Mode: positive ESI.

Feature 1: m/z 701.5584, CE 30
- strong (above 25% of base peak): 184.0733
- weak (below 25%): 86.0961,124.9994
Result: Lipid: SM 34:2;O2 (C39H77N2O6P, [M+H]+). Elutes at 18.2 min.

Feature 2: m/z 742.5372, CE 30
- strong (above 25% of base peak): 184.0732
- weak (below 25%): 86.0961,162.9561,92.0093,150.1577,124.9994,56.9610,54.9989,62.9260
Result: Composition C41H77NO8P+; not identified further. Elutes at 18.1 min.

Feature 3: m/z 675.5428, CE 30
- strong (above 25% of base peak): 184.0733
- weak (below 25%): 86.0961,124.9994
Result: Composition C37H76N2O6P+; not identified further. Elutes at 18.1 min.

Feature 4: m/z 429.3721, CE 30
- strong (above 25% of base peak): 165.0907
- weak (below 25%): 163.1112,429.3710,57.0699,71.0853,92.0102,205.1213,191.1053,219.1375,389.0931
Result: Composition C29H49O2+; not identified further. Class: Prenol lipids. Elutes at 18.1 min.
Possible structures for C29H48O2 [M+H]+ (probability): Cc1c(C)c2c(c(C)c1O)CCC(C)(C=CCC(C)CCCC(C)CCCC(C)C)O2 26%; none of these 74%

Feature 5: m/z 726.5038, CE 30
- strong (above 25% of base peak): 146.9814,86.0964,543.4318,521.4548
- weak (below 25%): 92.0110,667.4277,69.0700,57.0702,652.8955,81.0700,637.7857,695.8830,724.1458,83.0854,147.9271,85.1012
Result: [M+Na]+ of PC 30:1, C38H74NO8P. Elutes at 18.2 min.

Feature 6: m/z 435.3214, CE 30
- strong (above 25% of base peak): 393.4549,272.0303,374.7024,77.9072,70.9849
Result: Not annotated. Elutes at 18.1 min.

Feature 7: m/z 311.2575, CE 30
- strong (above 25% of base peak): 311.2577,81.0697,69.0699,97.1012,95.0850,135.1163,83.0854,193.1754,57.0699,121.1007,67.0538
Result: Composition C19H35O3+; not identified further. Elutes at 18.2 min.

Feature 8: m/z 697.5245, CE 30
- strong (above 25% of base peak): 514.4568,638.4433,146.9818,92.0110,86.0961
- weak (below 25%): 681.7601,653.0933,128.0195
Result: [M+Na]+ of SM 32:1;O2, C37H75N2O6P. Elutes at 18.1 min.

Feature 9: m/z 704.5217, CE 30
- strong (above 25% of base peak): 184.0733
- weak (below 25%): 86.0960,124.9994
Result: [M+H]+ of PC 30:1, C38H74NO8P. Elutes at 18.2 min.

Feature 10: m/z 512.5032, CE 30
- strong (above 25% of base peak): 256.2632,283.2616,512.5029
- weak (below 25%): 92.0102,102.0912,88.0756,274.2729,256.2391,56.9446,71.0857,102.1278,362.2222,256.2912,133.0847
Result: Composition C32H66NO3+; not identified further. Elutes at 18.1 min.

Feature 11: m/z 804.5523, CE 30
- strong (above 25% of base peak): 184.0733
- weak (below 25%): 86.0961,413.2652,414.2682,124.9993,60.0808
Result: [M+H]+ of PC 38:7, C46H78NO8P (rule-based lipid annotation). Elutes at 18.1 min.

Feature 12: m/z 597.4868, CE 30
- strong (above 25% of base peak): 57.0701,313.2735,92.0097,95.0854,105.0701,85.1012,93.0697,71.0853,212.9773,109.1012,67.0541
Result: Formula only (level 4): C39H64O4, [M+H]+. Elutes at 18.0 min.

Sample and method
Organism: Mus musculus
Acquired on: Thermo Q Exactive Orbitrap
Material: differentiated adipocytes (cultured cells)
Strain: 3T3-L1
Dose: 100 uM
Treatment: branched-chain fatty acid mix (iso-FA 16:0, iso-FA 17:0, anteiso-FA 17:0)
Time: 96 h
Genotype: wild type
Study: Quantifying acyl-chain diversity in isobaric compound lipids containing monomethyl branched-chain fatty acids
